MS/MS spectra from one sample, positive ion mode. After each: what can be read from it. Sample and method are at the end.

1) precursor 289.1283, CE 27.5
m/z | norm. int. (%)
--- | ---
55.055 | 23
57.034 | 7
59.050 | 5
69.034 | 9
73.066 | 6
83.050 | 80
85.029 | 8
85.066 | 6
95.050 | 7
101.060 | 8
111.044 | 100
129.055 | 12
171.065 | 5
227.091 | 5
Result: The ion is C13H21O7+.
Assigned peaks: 55.055 C4H7+ | 57.034 C3H5O+ | 59.050 C3H7O+ | 69.034 C4H5O+ | 73.066 C4H9O+ | 83.050 C5H7O+ | 85.029 C4H5O2+ | 85.066 C5H9O+ | 95.050 C6H7O+ | 101.060 C5H9O2+ | 111.044 C6H7O2+ | 129.055 C6H9O3+ | 171.065 C8H11O4+

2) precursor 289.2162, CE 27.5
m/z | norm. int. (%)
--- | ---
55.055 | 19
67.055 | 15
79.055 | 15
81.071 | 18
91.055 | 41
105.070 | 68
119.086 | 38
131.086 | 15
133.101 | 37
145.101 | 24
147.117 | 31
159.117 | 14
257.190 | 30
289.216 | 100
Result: The ion is C19H29O2+.
Assigned peaks: 55.055 C4H7+ | 67.055 C5H7+ | 79.055 C6H7+ | 81.071 C6H9+ | 91.055 C7H7+ | 105.070 C8H9+ | 119.086 C9H11+ | 131.086 C10H11+ | 133.101 C10H13+ | 145.101 C11H13+ | 147.117 C11H15+ | 159.117 C12H15+ | 257.190 C18H25O+ | 289.216 C19H29O2+ (precursor)

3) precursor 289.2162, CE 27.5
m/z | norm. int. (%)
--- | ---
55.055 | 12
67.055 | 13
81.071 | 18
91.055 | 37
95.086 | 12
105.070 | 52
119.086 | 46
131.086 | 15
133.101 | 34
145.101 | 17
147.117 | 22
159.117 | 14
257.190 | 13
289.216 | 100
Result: The ion is C19H29O2+.
Assigned peaks: 55.055 C4H7+ | 67.055 C5H7+ | 81.071 C6H9+ | 91.055 C7H7+ | 95.086 C7H11+ | 105.070 C8H9+ | 119.086 C9H11+ | 131.086 C10H11+ | 133.101 C10H13+ | 145.101 C11H13+ | 147.117 C11H15+ | 159.117 C12H15+ | 257.190 C18H25O+ | 289.216 C19H29O2+ (precursor)

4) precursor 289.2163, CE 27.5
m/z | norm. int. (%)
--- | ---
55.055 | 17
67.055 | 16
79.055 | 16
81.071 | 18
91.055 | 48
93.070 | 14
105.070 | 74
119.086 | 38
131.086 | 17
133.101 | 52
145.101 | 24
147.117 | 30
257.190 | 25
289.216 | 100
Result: The ion is C19H29O2+.
Assigned peaks: 55.055 C4H7+ | 67.055 C5H7+ | 79.055 C6H7+ | 81.071 C6H9+ | 91.055 C7H7+ | 93.070 C7H9+ | 105.070 C8H9+ | 119.086 C9H11+ | 131.086 C10H11+ | 133.101 C10H13+ | 145.101 C11H13+ | 147.117 C11H15+ | 257.190 C18H25O+ | 289.216 C19H29O2+ (precursor)

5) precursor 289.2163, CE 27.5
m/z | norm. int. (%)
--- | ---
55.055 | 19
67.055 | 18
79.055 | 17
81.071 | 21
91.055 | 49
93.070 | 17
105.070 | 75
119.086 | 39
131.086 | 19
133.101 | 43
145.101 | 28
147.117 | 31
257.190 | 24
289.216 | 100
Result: The ion is C19H29O2+.
Assigned peaks: 55.055 C4H7+ | 67.055 C5H7+ | 79.055 C6H7+ | 81.071 C6H9+ | 91.055 C7H7+ | 93.070 C7H9+ | 105.070 C8H9+ | 119.086 C9H11+ | 131.086 C10H11+ | 133.101 C10H13+ | 145.101 C11H13+ | 147.117 C11H15+ | 257.190 C18H25O+ | 289.216 C19H29O2+ (precursor)

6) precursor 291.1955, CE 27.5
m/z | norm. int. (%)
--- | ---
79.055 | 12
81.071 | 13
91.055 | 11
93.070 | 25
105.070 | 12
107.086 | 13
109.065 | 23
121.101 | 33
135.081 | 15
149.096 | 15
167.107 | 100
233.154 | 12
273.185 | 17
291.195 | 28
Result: The ion is C18H27O3+.
Assigned peaks: 79.055 C6H7+ | 81.071 C6H9+ | 91.055 C7H7+ | 93.070 C7H9+ | 105.070 C8H9+ | 107.086 C8H11+ | 109.065 C7H9O+ | 121.101 C9H13+ | 135.081 C9H11O+ | 149.096 C10H13O+ | 167.107 C10H15O2+ | 233.154 C15H21O2+ | 273.185 C18H25O2+ | 291.195 C18H27O3+ (precursor)

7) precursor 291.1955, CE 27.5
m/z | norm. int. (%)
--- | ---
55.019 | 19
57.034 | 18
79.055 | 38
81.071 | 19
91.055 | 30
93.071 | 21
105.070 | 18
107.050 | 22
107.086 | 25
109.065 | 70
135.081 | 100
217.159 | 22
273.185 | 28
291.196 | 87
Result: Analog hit: FA 18:3;O2 | [M+H-H2O]+ | delta -2.0157 | -H2. 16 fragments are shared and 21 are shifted. That gives C18H27O3+. The link is tentative.
Assigned peaks: 55.019 C3H3O+ | 57.034 C3H5O+ | 79.055 C6H7+ | 81.071 C6H9+ | 91.055 C7H7+ | 93.071 C7H9+ | 105.070 C8H9+ | 107.050 C7H7O+ | 107.086 C8H11+ | 109.065 C7H9O+ | 135.081 C9H11O+ | 273.185 C18H25O2+ | 291.196 C18H27O3+ (precursor)

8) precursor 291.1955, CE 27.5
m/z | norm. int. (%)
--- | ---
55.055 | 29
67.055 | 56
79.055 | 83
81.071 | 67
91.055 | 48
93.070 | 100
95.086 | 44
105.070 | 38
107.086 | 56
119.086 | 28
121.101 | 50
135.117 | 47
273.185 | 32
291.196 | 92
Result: The ion is C18H27O3+.
Assigned peaks: 55.055 C4H7+ | 67.055 C5H7+ | 79.055 C6H7+ | 81.071 C6H9+ | 91.055 C7H7+ | 93.070 C7H9+ | 95.086 C7H11+ | 105.070 C8H9+ | 107.086 C8H11+ | 119.086 C9H11+ | 121.101 C9H13+ | 135.117 C10H15+ | 273.185 C18H25O2+ | 291.196 C18H27O3+ (precursor)

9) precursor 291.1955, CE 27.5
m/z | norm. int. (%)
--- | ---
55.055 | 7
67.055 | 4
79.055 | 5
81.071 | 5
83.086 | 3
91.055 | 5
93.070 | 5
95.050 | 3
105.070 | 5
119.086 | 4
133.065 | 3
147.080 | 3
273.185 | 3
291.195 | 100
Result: The ion is C18H27O3+.
Assigned peaks: 55.055 C4H7+ | 67.055 C5H7+ | 79.055 C6H7+ | 81.071 C6H9+ | 83.086 C6H11+ | 91.055 C7H7+ | 93.070 C7H9+ | 95.050 C6H7O+ | 105.070 C8H9+ | 119.086 C9H11+ | 133.065 C9H9O+ | 147.080 C10H11O+ | 273.185 C18H25O2+ | 291.195 C18H27O3+ (precursor)

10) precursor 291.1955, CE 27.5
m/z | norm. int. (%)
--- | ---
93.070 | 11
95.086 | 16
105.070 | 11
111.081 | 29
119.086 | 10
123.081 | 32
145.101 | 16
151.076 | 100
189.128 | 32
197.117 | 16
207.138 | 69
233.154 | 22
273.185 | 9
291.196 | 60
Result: The ion is C18H27O3+.
Assigned peaks: 93.070 C7H9+ | 95.086 C7H11+ | 105.070 C8H9+ | 111.081 C7H11O+ | 119.086 C9H11+ | 123.081 C8H11O+ | 145.101 C11H13+ | 151.076 C9H11O2+ | 189.128 C13H17O+ | 197.117 C11H17O3+ | 207.138 C13H19O2+ | 233.154 C15H21O2+ | 273.185 C18H25O2+ | 291.196 C18H27O3+ (precursor)

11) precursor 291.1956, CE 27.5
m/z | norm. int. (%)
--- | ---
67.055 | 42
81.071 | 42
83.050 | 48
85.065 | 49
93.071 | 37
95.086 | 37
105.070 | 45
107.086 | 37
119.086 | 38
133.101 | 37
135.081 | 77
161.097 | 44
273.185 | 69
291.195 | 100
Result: The ion is C18H27O3+.
Assigned peaks: 67.055 C5H7+ | 81.071 C6H9+ | 83.050 C5H7O+ | 85.065 C5H9O+ | 93.071 C7H9+ | 95.086 C7H11+ | 105.070 C8H9+ | 107.086 C8H11+ | 119.086 C9H11+ | 133.101 C10H13+ | 135.081 C9H11O+ | 161.097 C11H13O+ | 273.185 C18H25O2+ | 291.195 C18H27O3+ (precursor)

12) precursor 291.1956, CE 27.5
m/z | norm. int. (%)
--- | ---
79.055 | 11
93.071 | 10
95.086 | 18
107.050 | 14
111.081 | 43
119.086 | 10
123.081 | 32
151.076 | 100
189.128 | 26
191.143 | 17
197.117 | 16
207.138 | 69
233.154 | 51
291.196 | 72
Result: The ion is C18H27O3+.
Assigned peaks: 79.055 C6H7+ | 93.071 C7H9+ | 95.086 C7H11+ | 107.050 C7H7O+ | 111.081 C7H11O+ | 119.086 C9H11+ | 123.081 C8H11O+ | 151.076 C9H11O2+ | 189.128 C13H17O+ | 191.143 C13H19O+ | 197.117 C11H17O3+ | 207.138 C13H19O2+ | 233.154 C15H21O2+ | 291.196 C18H27O3+ (precursor)

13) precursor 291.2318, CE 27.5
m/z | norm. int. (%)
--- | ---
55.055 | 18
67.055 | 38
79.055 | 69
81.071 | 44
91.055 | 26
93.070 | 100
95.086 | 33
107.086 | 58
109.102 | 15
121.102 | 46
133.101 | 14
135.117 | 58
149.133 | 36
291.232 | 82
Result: The ion is C19H31O2+. Class: Fatty Acyls.
Assigned peaks: 55.055 C4H7+ | 67.055 C5H7+ | 79.055 C6H7+ | 81.071 C6H9+ | 91.055 C7H7+ | 93.070 C7H9+ | 95.086 C7H11+ | 107.086 C8H11+ | 109.102 C8H13+ | 121.102 C9H13+ | 133.101 C10H13+ | 135.117 C10H15+ | 149.133 C11H17+ | 291.232 C19H31O2+ (precursor)

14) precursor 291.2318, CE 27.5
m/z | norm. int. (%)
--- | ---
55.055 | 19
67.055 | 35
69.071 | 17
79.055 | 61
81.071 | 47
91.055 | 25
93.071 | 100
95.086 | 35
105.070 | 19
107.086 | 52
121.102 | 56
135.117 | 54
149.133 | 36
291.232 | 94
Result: The ion is C19H31O2+. Class: Fatty Acyls.
Assigned peaks: 55.055 C4H7+ | 67.055 C5H7+ | 69.071 C5H9+ | 79.055 C6H7+ | 81.071 C6H9+ | 91.055 C7H7+ | 93.071 C7H9+ | 95.086 C7H11+ | 105.070 C8H9+ | 107.086 C8H11+ | 121.102 C9H13+ | 135.117 C10H15+ | 149.133 C11H17+ | 291.232 C19H31O2+ (precursor)

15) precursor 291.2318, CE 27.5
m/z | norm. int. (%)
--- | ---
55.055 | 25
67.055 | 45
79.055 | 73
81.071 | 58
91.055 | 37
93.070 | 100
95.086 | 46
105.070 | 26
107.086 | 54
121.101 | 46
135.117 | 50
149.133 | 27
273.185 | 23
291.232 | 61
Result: The ion is C19H31O2+.
Assigned peaks: 55.055 C4H7+ | 67.055 C5H7+ | 79.055 C6H7+ | 81.071 C6H9+ | 91.055 C7H7+ | 93.070 C7H9+ | 95.086 C7H11+ | 105.070 C8H9+ | 107.086 C8H11+ | 121.101 C9H13+ | 135.117 C10H15+ | 149.133 C11H17+ | 291.232 C19H31O2+ (precursor)

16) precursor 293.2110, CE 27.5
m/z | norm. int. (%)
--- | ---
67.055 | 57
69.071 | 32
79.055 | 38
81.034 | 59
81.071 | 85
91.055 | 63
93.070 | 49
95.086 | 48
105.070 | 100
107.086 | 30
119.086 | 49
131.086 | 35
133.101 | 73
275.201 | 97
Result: The ion is C18H29O3+. Class: Fatty Acyls.
Assigned peaks: 67.055 C5H7+ | 69.071 C5H9+ | 79.055 C6H7+ | 81.034 C5H5O+ | 81.071 C6H9+ | 91.055 C7H7+ | 93.070 C7H9+ | 95.086 C7H11+ | 105.070 C8H9+ | 107.086 C8H11+ | 119.086 C9H11+ | 131.086 C10H11+ | 133.101 C10H13+ | 275.201 C18H27O2+

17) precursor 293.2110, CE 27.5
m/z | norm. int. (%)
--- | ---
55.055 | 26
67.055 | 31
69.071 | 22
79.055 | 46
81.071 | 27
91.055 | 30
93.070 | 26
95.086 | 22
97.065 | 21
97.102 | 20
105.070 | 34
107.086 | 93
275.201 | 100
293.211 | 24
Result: The ion is C18H29O3+.
Assigned peaks: 55.055 C4H7+ | 67.055 C5H7+ | 69.071 C5H9+ | 79.055 C6H7+ | 81.071 C6H9+ | 91.055 C7H7+ | 93.070 C7H9+ | 95.086 C7H11+ | 97.065 C6H9O+ | 97.102 C7H13+ | 105.070 C8H9+ | 107.086 C8H11+ | 275.201 C18H27O2+ | 293.211 C18H29O3+ (precursor)

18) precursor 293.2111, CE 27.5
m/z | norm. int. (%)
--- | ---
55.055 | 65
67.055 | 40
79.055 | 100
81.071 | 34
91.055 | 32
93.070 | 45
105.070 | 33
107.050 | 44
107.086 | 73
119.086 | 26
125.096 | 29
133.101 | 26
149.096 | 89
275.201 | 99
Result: C18H29O3+; most likely C18H28O3 as [M+H]+. No structure assigned.
Assigned peaks: 55.055 C4H7+ | 67.055 C5H7+ | 79.055 C6H7+ | 81.071 C6H9+ | 91.055 C7H7+ | 93.070 C7H9+ | 105.070 C8H9+ | 107.050 C7H7O+ | 107.086 C8H11+ | 119.086 C9H11+ | 125.096 C8H13O+ | 133.101 C10H13+ | 149.096 C10H13O+ | 275.201 C18H27O2+

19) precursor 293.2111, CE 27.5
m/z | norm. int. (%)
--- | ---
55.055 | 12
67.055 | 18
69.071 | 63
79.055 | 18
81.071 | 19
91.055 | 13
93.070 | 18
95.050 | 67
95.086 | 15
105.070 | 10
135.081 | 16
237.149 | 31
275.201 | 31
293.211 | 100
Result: The ion is C18H29O3+.
Assigned peaks: 55.055 C4H7+ | 67.055 C5H7+ | 69.071 C5H9+ | 79.055 C6H7+ | 81.071 C6H9+ | 91.055 C7H7+ | 93.070 C7H9+ | 95.050 C6H7O+ | 95.086 C7H11+ | 105.070 C8H9+ | 135.081 C9H11O+ | 237.149 C14H21O3+ | 275.201 C18H27O2+ | 293.211 C18H29O3+ (precursor)
Structure candidates for C18H28O3 [M+H]+, most likely first: FA 18:4+1O, CCC=CCC1C(=O)C=CC1CCCCCCCC(=O)O (0.22) | 8-[5-[(E)-hex-1-enyl]furan-2-yl]octanoic acid, CCCCC=Cc1ccc(CCCCCCCC(=O)O)o1 (0.07) | not listed (0.71)

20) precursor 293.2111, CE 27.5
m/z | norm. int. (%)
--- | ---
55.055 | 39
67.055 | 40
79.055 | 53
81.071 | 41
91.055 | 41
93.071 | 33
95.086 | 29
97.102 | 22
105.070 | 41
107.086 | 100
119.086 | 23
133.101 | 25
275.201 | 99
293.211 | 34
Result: The ion is C18H29O3+. Class: Fatty Acyls.
Assigned peaks: 55.055 C4H7+ | 67.055 C5H7+ | 79.055 C6H7+ | 81.071 C6H9+ | 91.055 C7H7+ | 93.071 C7H9+ | 95.086 C7H11+ | 97.102 C7H13+ | 105.070 C8H9+ | 107.086 C8H11+ | 119.086 C9H11+ | 133.101 C10H13+ | 275.201 C18H27O2+ | 293.211 C18H29O3+ (precursor)

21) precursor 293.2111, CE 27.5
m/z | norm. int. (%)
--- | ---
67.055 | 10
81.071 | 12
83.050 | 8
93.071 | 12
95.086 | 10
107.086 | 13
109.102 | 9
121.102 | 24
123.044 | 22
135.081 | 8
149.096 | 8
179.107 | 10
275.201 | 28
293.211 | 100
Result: The ion is C18H29O3+.
Assigned peaks: 67.055 C5H7+ | 81.071 C6H9+ | 83.050 C5H7O+ | 93.071 C7H9+ | 95.086 C7H11+ | 107.086 C8H11+ | 109.102 C8H13+ | 121.102 C9H13+ | 123.044 C7H7O2+ | 135.081 C9H11O+ | 149.096 C10H13O+ | 179.107 C11H15O2+ | 275.201 C18H27O2+ | 293.211 C18H29O3+ (precursor)

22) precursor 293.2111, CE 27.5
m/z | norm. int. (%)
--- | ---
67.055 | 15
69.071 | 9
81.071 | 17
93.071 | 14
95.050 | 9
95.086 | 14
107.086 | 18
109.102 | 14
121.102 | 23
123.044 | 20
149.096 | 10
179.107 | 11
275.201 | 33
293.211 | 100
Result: The ion is C18H29O3+.
Assigned peaks: 67.055 C5H7+ | 69.071 C5H9+ | 81.071 C6H9+ | 93.071 C7H9+ | 95.050 C6H7O+ | 95.086 C7H11+ | 107.086 C8H11+ | 109.102 C8H13+ | 121.102 C9H13+ | 123.044 C7H7O2+ | 149.096 C10H13O+ | 179.107 C11H15O2+ | 275.201 C18H27O2+ | 293.211 C18H29O3+ (precursor)

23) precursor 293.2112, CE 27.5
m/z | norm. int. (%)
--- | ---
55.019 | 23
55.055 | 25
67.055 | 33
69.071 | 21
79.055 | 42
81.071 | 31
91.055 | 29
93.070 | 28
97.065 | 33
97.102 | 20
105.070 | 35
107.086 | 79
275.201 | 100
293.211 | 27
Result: The ion is C18H29O3+. Class: Fatty Acyls.
Assigned peaks: 55.019 C3H3O+ | 55.055 C4H7+ | 67.055 C5H7+ | 69.071 C5H9+ | 79.055 C6H7+ | 81.071 C6H9+ | 91.055 C7H7+ | 93.070 C7H9+ | 97.065 C6H9O+ | 97.102 C7H13+ | 105.070 C8H9+ | 107.086 C8H11+ | 275.201 C18H27O2+ | 293.211 C18H29O3+ (precursor)

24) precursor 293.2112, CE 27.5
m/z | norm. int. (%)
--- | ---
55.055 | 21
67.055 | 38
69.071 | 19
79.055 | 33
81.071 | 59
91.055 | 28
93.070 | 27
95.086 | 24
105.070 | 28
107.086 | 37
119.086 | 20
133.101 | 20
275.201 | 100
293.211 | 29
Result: The ion is C18H29O3+. Class: Fatty Acyls.
Assigned peaks: 55.055 C4H7+ | 67.055 C5H7+ | 69.071 C5H9+ | 79.055 C6H7+ | 81.071 C6H9+ | 91.055 C7H7+ | 93.070 C7H9+ | 95.086 C7H11+ | 105.070 C8H9+ | 107.086 C8H11+ | 119.086 C9H11+ | 133.101 C10H13+ | 275.201 C18H27O2+ | 293.211 C18H29O3+ (precursor)

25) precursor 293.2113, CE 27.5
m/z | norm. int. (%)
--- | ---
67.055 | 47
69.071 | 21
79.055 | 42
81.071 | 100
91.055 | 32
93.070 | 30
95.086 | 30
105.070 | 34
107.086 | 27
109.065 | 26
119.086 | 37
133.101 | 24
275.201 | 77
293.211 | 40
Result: The ion is C18H29O3+. Class: Fatty Acyls.
Assigned peaks: 67.055 C5H7+ | 69.071 C5H9+ | 79.055 C6H7+ | 81.071 C6H9+ | 91.055 C7H7+ | 93.070 C7H9+ | 95.086 C7H11+ | 105.070 C8H9+ | 107.086 C8H11+ | 109.065 C7H9O+ | 119.086 C9H11+ | 133.101 C10H13+ | 275.201 C18H27O2+ | 293.211 C18H29O3+ (precursor)

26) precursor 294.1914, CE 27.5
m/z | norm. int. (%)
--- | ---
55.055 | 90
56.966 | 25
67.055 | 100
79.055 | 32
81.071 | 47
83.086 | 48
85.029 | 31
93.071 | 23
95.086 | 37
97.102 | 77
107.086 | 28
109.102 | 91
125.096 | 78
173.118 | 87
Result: C13H28NO6+; most likely C13H24O6 as [M+NH4]+. No structure assigned.
Assigned peaks: 55.055 C4H7+ | 67.055 C5H7+ | 79.055 C6H7+ | 81.071 C6H9+ | 83.086 C6H11+ | 85.029 C4H5O2+ | 93.071 C7H9+ | 95.086 C7H11+ | 97.102 C7H13+ | 107.086 C8H11+ | 109.102 C8H13+ | 125.096 C8H13O+ | 173.118 C9H17O3+

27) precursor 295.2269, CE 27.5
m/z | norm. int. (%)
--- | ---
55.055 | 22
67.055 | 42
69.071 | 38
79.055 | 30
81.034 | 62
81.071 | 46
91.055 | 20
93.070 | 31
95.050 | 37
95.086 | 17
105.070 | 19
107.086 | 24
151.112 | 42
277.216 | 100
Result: The ion is C18H31O3+.
Assigned peaks: 55.055 C4H7+ | 67.055 C5H7+ | 69.071 C5H9+ | 79.055 C6H7+ | 81.034 C5H5O+ | 81.071 C6H9+ | 91.055 C7H7+ | 93.070 C7H9+ | 95.050 C6H7O+ | 95.086 C7H11+ | 105.070 C8H9+ | 107.086 C8H11+ | 151.112 C10H15O+ | 277.216 C18H29O2+

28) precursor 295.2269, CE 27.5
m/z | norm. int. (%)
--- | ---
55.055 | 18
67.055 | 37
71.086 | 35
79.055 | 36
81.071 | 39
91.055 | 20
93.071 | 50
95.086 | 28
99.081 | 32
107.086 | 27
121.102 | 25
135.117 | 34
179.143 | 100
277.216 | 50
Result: C18H31O3+; most likely C18H30O3 as [M+H]+. No structure assigned.
Assigned peaks: 55.055 C4H7+ | 67.055 C5H7+ | 71.086 C5H11+ | 79.055 C6H7+ | 81.071 C6H9+ | 91.055 C7H7+ | 93.071 C7H9+ | 95.086 C7H11+ | 99.081 C6H11O+ | 107.086 C8H11+ | 121.102 C9H13+ | 135.117 C10H15+ | 179.143 C12H19O+ | 277.216 C18H29O2+

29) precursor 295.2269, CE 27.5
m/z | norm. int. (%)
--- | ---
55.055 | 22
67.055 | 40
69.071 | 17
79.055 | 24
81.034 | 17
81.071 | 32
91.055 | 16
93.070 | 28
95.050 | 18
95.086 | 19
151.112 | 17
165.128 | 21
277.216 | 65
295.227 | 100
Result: The ion is C18H31O3+.
Assigned peaks: 55.055 C4H7+ | 67.055 C5H7+ | 69.071 C5H9+ | 79.055 C6H7+ | 81.034 C5H5O+ | 81.071 C6H9+ | 91.055 C7H7+ | 93.070 C7H9+ | 95.050 C6H7O+ | 95.086 C7H11+ | 151.112 C10H15O+ | 165.128 C11H17O+ | 277.216 C18H29O2+ | 295.227 C18H31O3+ (precursor)

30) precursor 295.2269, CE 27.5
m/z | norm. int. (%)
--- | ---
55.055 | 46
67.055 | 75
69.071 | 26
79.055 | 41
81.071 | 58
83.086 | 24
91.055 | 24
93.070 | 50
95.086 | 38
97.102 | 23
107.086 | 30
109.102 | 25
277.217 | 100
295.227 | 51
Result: The ion is C18H31O3+.
Assigned peaks: 55.055 C4H7+ | 67.055 C5H7+ | 69.071 C5H9+ | 79.055 C6H7+ | 81.071 C6H9+ | 83.086 C6H11+ | 91.055 C7H7+ | 93.070 C7H9+ | 95.086 C7H11+ | 97.102 C7H13+ | 107.086 C8H11+ | 109.102 C8H13+ | 277.217 C18H29O2+ | 295.227 C18H31O3+ (precursor)

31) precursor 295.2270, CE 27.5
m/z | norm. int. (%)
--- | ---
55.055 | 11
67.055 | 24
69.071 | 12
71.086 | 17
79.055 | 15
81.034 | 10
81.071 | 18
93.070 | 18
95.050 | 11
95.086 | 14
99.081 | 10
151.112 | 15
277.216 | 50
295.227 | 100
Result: The ion is C18H31O3+.
Assigned peaks: 55.055 C4H7+ | 67.055 C5H7+ | 69.071 C5H9+ | 71.086 C5H11+ | 79.055 C6H7+ | 81.034 C5H5O+ | 81.071 C6H9+ | 93.070 C7H9+ | 95.050 C6H7O+ | 95.086 C7H11+ | 99.081 C6H11O+ | 151.112 C10H15O+ | 277.216 C18H29O2+ | 295.227 C18H31O3+ (precursor)

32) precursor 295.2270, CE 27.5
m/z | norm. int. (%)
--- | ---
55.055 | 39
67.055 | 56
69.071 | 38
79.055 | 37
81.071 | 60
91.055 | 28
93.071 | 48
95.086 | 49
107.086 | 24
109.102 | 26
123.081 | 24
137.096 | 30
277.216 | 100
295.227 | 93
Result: The ion is C18H31O3+.
Assigned peaks: 55.055 C4H7+ | 67.055 C5H7+ | 69.071 C5H9+ | 79.055 C6H7+ | 81.071 C6H9+ | 91.055 C7H7+ | 93.071 C7H9+ | 95.086 C7H11+ | 107.086 C8H11+ | 109.102 C8H13+ | 123.081 C8H11O+ | 137.096 C9H13O+ | 277.216 C18H29O2+ | 295.227 C18H31O3+ (precursor)

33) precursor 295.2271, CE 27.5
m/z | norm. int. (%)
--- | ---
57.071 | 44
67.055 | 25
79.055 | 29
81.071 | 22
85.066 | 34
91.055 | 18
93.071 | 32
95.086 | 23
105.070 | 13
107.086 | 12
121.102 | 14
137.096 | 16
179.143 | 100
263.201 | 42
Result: The ion is C18H31O3+.
Assigned peaks: 57.071 C4H9+ | 67.055 C5H7+ | 79.055 C6H7+ | 81.071 C6H9+ | 85.066 C5H9O+ | 91.055 C7H7+ | 93.071 C7H9+ | 95.086 C7H11+ | 105.070 C8H9+ | 107.086 C8H11+ | 121.102 C9H13+ | 137.096 C9H13O+ | 179.143 C12H19O+ | 263.201 C17H27O2+

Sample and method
Species named by the depositors: Calystegia hederacea
Instrument: Q Exactive
Dataset: Reference metabolome of Calystegia hederacea, several tissues, redundant spectra removed
